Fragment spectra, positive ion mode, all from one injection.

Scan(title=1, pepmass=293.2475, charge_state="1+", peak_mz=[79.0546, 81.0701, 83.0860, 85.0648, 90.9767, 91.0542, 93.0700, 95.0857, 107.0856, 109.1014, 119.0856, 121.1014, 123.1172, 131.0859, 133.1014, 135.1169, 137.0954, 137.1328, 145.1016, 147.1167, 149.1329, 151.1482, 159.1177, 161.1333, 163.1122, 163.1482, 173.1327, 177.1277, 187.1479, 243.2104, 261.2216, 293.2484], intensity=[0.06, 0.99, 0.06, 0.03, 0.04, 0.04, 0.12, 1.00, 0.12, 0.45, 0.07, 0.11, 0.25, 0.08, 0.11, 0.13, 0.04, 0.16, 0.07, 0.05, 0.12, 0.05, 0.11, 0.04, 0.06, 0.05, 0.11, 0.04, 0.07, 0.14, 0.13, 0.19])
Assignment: Ion C19H33O2+, likely [M+H]+ of C19H32O2; structure open. Elutes at 313 s.
Peaks: 79.0546 C6H7+ | 81.0701 C6H9+ | 83.0860 C6H11+ | 93.0700 C7H9+ | 95.0857 C7H11+ | 107.0856 C8H11+ | 109.1014 C8H13+ | 119.0856 C9H11+ | 121.1014 C9H13+ | 123.1172 C9H15+ | 131.0859 C10H11+ | 133.1014 C10H13+ | 135.1169 C10H15+ | 137.1328 C10H17+ | 145.1016 C11H13+ | 147.1167 C11H15+ | 149.1329 C11H17+ | 151.1482 C11H19+ | 159.1177 C12H15+ | 161.1333 C12H17+ | 163.1122 C11H15O+ | 163.1482 C12H19+ | 243.2104 C18H27+ (CH6O2 lost) | 261.2216 C18H29O+ (CH4O lost) | 293.2484 precursor

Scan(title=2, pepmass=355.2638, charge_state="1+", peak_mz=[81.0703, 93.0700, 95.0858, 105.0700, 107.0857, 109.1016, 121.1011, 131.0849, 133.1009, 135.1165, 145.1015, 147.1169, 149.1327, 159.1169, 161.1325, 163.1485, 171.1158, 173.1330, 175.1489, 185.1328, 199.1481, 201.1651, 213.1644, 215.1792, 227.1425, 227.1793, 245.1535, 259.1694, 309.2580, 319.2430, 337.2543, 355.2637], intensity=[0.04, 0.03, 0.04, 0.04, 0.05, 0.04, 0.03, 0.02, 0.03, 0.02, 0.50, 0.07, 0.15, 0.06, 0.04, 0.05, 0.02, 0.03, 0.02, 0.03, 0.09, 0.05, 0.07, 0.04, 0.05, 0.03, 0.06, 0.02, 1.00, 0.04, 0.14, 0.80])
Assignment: The ion is C24H35O2+. Likely class: Steroids and steroid derivatives. Elutes at 302 s.
Peaks: 95.0858 C7H11+ | 105.0700 C8H9+ | 107.0857 C8H11+ | 109.1016 C8H13+ | 145.1015 C11H13+ | 147.1169 C11H15+ | 149.1327 C11H17+ | 159.1169 C12H15+ | 163.1485 C12H19+ | 199.1481 C15H19+ | 201.1651 C15H21+ | 213.1644 C16H21+ | 215.1792 C16H23+ | 227.1425 C16H19O+ | 245.1535 C16H21O2+ | 309.2580 C23H33+ (CH2O2 lost) | 337.2543 C24H33O+ (H2O lost) | 355.2637 precursor

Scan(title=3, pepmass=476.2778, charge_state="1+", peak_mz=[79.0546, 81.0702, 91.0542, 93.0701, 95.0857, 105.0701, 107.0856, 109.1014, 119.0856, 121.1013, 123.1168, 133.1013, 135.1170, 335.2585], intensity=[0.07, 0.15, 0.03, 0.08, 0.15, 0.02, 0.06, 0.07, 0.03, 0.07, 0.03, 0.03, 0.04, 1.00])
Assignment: [M+H]+ of LPE 18:3, C23H42NO7P (rule-based lipid annotation). Elutes at 300 s.
Peaks: 79.0546 C6H7+ | 81.0702 C6H9+ | 93.0701 C7H9+ | 95.0857 C7H11+ | 107.0856 C8H11+ | 109.1014 C8H13+ | 121.1013 C9H13+ | 335.2585 C21H35O3+

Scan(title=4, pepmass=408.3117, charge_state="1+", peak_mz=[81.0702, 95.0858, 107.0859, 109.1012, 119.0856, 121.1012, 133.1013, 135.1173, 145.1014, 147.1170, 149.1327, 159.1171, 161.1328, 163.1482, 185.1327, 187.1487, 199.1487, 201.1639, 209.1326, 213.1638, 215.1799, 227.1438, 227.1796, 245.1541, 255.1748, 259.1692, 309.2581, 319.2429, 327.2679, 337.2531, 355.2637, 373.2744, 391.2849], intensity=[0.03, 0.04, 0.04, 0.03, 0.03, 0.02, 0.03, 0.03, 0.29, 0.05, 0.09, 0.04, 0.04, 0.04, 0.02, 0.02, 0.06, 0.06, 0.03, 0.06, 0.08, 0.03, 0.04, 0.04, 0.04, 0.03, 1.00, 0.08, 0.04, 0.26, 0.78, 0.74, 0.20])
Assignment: Tentative: 12-Ketolithocholic acid (C24H38O4, [M+NH4]+), CC(CCC(=O)O)C1CCC2C3CCC4CC(O)CCC4(C)C3CC(=O)C12C, or a close isomer. Elutes at 305 s.
Peaks: 81.0702 C6H9+ | 95.0858 C7H11+ | 107.0859 C8H11+ | 109.1012 C8H13+ | 119.0856 C9H11+ | 121.1012 C9H13+ | 133.1013 C10H13+ | 135.1173 C10H15+ | 145.1014 C11H13+ | 147.1170 C11H15+ | 149.1327 C11H17+ | 159.1171 C12H15+ | 161.1328 C12H17+ | 163.1482 C12H19+ | 185.1327 C14H17+ | 187.1487 C14H19+ | 199.1487 C15H19+ | 201.1639 C15H21+ | 213.1638 C16H21+ | 215.1799 C16H23+ | 309.2581 C23H33+ (CH9NO4 lost) | 337.2531 C24H33O+ (H9NO3 lost) | 355.2637 C24H35O2+ (2 H2O + NH3 lost) | 373.2744 C24H37O3+ (H2O + NH3 lost) | 391.2849 C24H39O4+ (NH3 lost)

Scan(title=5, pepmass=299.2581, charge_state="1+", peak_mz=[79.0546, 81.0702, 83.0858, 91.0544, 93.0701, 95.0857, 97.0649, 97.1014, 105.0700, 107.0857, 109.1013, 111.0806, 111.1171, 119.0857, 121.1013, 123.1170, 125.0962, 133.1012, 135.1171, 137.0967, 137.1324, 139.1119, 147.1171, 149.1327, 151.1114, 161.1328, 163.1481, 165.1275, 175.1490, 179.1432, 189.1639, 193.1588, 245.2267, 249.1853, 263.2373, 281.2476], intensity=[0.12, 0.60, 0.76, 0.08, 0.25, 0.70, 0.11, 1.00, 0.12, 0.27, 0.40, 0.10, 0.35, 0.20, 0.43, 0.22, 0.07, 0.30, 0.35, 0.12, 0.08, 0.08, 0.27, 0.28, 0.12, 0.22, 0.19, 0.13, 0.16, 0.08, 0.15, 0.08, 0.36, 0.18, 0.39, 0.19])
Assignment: The ion is C18H35O3+. Elutes at 280 s.
Peaks: 79.0546 C6H7+ | 81.0702 C6H9+ | 83.0858 C6H11+ | 91.0544 C7H7+ | 93.0701 C7H9+ | 95.0857 C7H11+ | 97.0649 C6H9O+ | 97.1014 C7H13+ | 105.0700 C8H9+ | 107.0857 C8H11+ | 109.1013 C8H13+ | 111.0806 C7H11O+ | 111.1171 C8H15+ | 119.0857 C9H11+ | 121.1013 C9H13+ | 123.1170 C9H15+ | 125.0962 C8H13O+ | 133.1012 C10H13+ | 135.1171 C10H15+ | 137.0967 C9H13O+ | 137.1324 C10H17+ | 139.1119 C9H15O+ | 147.1171 C11H15+ | 149.1327 C11H17+ | 151.1114 C10H15O+ | 161.1328 C12H17+ | 163.1481 C12H19+ | 245.2267 C18H29+ (3 H2O lost) | 263.2373 C18H31O+ (2 H2O lost) | 281.2476 C18H33O2+ (H2O lost)

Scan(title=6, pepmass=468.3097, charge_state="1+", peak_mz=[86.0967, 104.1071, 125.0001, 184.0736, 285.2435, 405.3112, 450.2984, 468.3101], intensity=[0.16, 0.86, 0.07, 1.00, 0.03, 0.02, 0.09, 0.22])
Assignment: lysophosphatidylcholine; LPC 14:0; C22H46NO7P; [M+H]+. Elutes at 305 s.
Peaks: 86.0967 C5H12N+ | 104.1071 C5H14NO+ | 125.0001 C2H6O4P+ | 184.0736 C5H15NO4P+ | 450.2984 C22H45NO6P+ (H2O lost) | 468.3101 precursor

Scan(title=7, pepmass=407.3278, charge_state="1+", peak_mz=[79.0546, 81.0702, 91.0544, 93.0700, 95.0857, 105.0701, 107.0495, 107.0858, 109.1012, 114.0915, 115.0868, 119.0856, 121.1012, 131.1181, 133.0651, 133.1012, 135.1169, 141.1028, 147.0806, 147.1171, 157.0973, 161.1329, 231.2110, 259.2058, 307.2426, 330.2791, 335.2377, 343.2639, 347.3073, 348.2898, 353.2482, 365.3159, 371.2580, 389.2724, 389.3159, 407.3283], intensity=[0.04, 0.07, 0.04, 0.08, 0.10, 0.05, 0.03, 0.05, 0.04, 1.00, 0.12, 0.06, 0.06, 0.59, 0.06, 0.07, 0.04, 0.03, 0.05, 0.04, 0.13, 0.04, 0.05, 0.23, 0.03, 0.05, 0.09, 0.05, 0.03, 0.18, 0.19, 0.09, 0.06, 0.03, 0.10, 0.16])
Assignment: The ion is C24H43N2O3+. Elutes at 278 s.
Peaks: 79.0546 C6H7+ | 81.0702 C6H9+ | 91.0544 C7H7+ | 93.0700 C7H9+ | 95.0857 C7H11+ | 105.0701 C8H9+ | 107.0858 C8H11+ | 114.0915 C6H12NO+ | 115.0868 C5H11N2O+ | 119.0856 C9H11+ | 121.1012 C9H13+ | 131.1181 C6H15N2O+ | 133.0651 C9H9O+ | 133.1012 C10H13+ | 135.1169 C10H15+ | 147.0806 C10H11O+ | 147.1171 C11H15+ | 157.0973 C7H13N2O2+ | 161.1329 C12H17+ | 231.2110 C17H27+ | 259.2058 C18H27O+ | 330.2791 C22H36NO+ (C2H7NO2 lost) | 343.2639 C23H35O2+ (CH8N2O lost) | 348.2898 C22H38NO2+ (C2H5NO lost) | 365.3159 C22H41N2O2+ (C2H2O lost) | 389.3159 C24H41N2O2+ (H2O lost) | 407.3283 precursor

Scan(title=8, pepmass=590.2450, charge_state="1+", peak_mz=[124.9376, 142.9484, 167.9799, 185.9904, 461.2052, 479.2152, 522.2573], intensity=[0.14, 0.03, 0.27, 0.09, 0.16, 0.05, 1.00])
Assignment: No confident match or formula. Elutes at 323 s.

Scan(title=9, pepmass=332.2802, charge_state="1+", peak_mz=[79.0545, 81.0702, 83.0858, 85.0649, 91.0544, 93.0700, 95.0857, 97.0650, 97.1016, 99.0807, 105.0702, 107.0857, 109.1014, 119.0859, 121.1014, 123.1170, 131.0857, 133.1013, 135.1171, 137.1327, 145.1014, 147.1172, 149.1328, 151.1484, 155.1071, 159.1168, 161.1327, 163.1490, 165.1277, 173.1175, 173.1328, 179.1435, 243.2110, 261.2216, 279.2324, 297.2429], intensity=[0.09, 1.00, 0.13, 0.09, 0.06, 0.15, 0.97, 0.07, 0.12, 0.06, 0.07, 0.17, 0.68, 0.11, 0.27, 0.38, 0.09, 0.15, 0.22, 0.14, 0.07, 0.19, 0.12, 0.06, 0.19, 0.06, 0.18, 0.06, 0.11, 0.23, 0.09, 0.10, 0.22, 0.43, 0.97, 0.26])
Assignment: Ion C18H38NO4+, likely [M+NH4]+ of C18H34O4; structure open. Elutes at 294 s.
Peaks: 79.0545 C6H7+ | 81.0702 C6H9+ | 83.0858 C6H11+ | 85.0649 C5H9O+ | 91.0544 C7H7+ | 93.0700 C7H9+ | 95.0857 C7H11+ | 97.0650 C6H9O+ | 97.1016 C7H13+ | 99.0807 C6H11O+ | 105.0702 C8H9+ | 107.0857 C8H11+ | 109.1014 C8H13+ | 119.0859 C9H11+ | 121.1014 C9H13+ | 123.1170 C9H15+ | 131.0857 C10H11+ | 133.1013 C10H13+ | 135.1171 C10H15+ | 137.1327 C10H17+ | 145.1014 C11H13+ | 147.1172 C11H15+ | 149.1328 C11H17+ | 151.1484 C11H19+ | 155.1071 C9H15O2+ | 159.1168 C12H15+ | 161.1327 C12H17+ | 163.1490 C12H19+ | 165.1277 C11H17O+ | 173.1175 C9H17O3+ | 173.1328 C13H17+ | 179.1435 C12H19O+ | 243.2110 C18H27+ (H11NO4 lost) | 261.2216 C18H29O+ (H9NO3 lost) | 279.2324 C18H31O2+ (2 H2O + NH3 lost) | 297.2429 C18H33O3+ (H2O + NH3 lost)

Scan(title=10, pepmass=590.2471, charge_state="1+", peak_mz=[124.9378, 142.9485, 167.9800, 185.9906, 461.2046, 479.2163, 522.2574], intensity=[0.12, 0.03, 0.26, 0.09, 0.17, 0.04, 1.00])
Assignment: Not annotated. Elutes at 322 s.

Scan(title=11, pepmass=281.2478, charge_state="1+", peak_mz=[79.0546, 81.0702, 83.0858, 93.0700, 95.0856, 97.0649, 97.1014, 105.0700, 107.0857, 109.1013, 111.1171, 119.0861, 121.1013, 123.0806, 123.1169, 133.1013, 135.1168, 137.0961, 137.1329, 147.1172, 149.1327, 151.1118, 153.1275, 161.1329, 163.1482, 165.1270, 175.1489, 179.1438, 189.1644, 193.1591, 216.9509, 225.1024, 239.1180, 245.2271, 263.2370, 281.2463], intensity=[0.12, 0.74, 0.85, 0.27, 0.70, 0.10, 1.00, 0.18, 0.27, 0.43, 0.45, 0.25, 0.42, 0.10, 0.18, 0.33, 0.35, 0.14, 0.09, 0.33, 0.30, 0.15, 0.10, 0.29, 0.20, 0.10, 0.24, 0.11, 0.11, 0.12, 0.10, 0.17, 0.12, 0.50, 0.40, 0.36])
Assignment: The ion is C18H33O2+. Likely class: Fatty Acyls. Elutes at 279 s.
Peaks: 79.0546 C6H7+ | 81.0702 C6H9+ | 83.0858 C6H11+ | 93.0700 C7H9+ | 95.0856 C7H11+ | 97.0649 C6H9O+ | 97.1014 C7H13+ | 105.0700 C8H9+ | 107.0857 C8H11+ | 109.1013 C8H13+ | 111.1171 C8H15+ | 119.0861 C9H11+ | 121.1013 C9H13+ | 123.0806 C8H11O+ | 123.1169 C9H15+ | 133.1013 C10H13+ | 135.1168 C10H15+ | 137.0961 C9H13O+ | 137.1329 C10H17+ | 147.1172 C11H15+ | 149.1327 C11H17+ | 151.1118 C10H15O+ | 153.1275 C10H17O+ | 163.1482 C12H19+ | 165.1270 C11H17O+ | 179.1438 C12H19O+ | 193.1591 C13H21O+ (C5H12O lost) | 245.2271 C18H29+ (2 H2O lost) | 263.2370 C18H31O+ (H2O lost) | 281.2463 precursor

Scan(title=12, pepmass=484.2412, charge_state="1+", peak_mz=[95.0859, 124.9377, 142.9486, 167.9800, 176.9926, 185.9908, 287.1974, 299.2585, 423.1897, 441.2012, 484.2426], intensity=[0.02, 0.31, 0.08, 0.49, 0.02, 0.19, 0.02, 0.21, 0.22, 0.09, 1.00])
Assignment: No annotation. Elutes at 308 s.

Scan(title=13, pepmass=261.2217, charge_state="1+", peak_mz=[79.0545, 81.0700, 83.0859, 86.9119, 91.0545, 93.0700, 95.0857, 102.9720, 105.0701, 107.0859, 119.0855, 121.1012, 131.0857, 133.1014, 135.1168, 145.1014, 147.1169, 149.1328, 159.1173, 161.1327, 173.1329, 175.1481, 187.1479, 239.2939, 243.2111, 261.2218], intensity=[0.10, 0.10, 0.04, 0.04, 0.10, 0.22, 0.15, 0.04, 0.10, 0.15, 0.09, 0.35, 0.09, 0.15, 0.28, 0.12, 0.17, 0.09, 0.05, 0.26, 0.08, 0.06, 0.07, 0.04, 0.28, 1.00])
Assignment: The ion is C18H29O+. Elutes at 294 s.
Peaks: 79.0545 C6H7+ | 81.0700 C6H9+ | 83.0859 C6H11+ | 91.0545 C7H7+ | 93.0700 C7H9+ | 95.0857 C7H11+ | 105.0701 C8H9+ | 107.0859 C8H11+ | 119.0855 C9H11+ | 121.1012 C9H13+ | 131.0857 C10H11+ | 133.1014 C10H13+ | 135.1168 C10H15+ | 145.1014 C11H13+ | 147.1169 C11H15+ | 149.1328 C11H17+ | 159.1173 C12H15+ | 161.1327 C12H17+ | 173.1329 C13H17+ (C5H12O lost) | 175.1481 C13H19+ (C5H10O lost) | 187.1479 C14H19+ (C4H10O lost) | 243.2111 C18H27+ (H2O lost) | 261.2218 precursor

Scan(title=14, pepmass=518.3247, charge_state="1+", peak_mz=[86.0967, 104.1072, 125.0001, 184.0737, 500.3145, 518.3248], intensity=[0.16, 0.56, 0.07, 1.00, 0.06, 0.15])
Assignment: Fragments are those of a lysophosphatidylcholine. Mass fits LPC 18:3, C26H48NO7P, as [M+H]+. Elutes at 317 s.
Peaks: 86.0967 C5H12N+ | 104.1072 C5H14NO+ | 125.0001 C2H6O4P+ | 184.0737 C5H15NO4P+ | 500.3145 C26H47NO6P+ (H2O lost) | 518.3248 precursor

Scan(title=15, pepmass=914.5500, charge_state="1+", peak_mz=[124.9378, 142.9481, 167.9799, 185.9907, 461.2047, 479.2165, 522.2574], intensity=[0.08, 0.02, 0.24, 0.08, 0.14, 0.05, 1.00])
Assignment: No confident match or formula. Elutes at 326 s.

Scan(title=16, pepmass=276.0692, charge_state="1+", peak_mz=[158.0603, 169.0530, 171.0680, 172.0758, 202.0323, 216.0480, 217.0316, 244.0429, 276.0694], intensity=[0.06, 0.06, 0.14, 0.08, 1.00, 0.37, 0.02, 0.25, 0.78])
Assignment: The ion is C14H14NO3S+. Elutes at 320 s.
Peaks: 158.0603 C10H8NO+ | 171.0680 C11H9NO+• | 172.0758 C11H10NO+ | 202.0323 C11H8NOS+ (C3H6O2 lost) | 216.0480 C12H10NOS+ (C2H4O2 lost) | 244.0429 C13H10NO2S+ (CH4O lost) | 276.0694 precursor

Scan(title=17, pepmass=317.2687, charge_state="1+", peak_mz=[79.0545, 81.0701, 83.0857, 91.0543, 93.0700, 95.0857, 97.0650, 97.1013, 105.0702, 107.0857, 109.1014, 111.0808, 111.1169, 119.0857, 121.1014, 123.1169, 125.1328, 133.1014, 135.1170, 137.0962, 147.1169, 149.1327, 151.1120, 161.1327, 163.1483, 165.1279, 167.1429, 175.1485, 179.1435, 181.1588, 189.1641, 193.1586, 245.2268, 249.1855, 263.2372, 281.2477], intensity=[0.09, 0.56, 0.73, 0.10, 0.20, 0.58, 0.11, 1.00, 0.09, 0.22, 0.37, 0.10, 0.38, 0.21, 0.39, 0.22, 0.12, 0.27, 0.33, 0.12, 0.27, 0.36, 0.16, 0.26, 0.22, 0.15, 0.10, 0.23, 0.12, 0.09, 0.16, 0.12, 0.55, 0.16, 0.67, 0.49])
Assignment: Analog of 8-hydroxy-8-(3-octyloxiran-2-yl)octanoic acid (CCCCCCCCC1OC1C(O)CCCCCCC(=O)O); mass difference +2.0157, +H2. Ion C18H37O4+, neutral C18H36O4. Suggests two more hydrogens (a reduced form). The formula is firmer than the structure. Elutes at 280 s.
Peaks: 79.0545 C6H7+ | 81.0701 C6H9+ | 83.0857 C6H11+ | 91.0543 C7H7+ | 93.0700 C7H9+ | 95.0857 C7H11+ | 97.0650 C6H9O+ | 97.1013 C7H13+ | 105.0702 C8H9+ | 107.0857 C8H11+ | 109.1014 C8H13+ | 111.0808 C7H11O+ | 111.1169 C8H15+ | 119.0857 C9H11+ | 121.1014 C9H13+ | 123.1169 C9H15+ | 125.1328 C9H17+ | 133.1014 C10H13+ | 135.1170 C10H15+ | 137.0962 C9H13O+ | 147.1169 C11H15+ | 149.1327 C11H17+ | 151.1120 C10H15O+ | 161.1327 C12H17+ | 163.1483 C12H19+ | 165.1279 C11H17O+ | 167.1429 C11H19O+ | 245.2268 C18H29+ (H8O4 lost) | 263.2372 C18H31O+ (3 H2O lost) | 281.2477 C18H33O2+ (2 H2O lost)

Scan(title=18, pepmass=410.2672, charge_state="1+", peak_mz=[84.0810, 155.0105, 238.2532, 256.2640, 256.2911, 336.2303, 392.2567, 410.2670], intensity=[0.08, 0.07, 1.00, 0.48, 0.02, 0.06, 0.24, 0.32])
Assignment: [M+H]+ of LPE O-14:1, C19H40NO6P. Elutes at 307 s.
Peaks: 84.0810 C5H10N+ | 155.0105 C3H8O5P+ | 238.2532 C16H32N+ | 256.2640 C16H34NO+ | 336.2303 C16H35NO4P+ (C3H6O2 lost) | 392.2567 C19H39NO5P+ (H2O lost) | 410.2670 precursor

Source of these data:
Organism or sample type: Mus musculus
MS platform: Q Exactive
This injection: material: feces; extract: 50% methanol in water; method: LC-MS/MS positive mode, Q Exactive, C18
Project: Sex differences in HCC mouse fecal
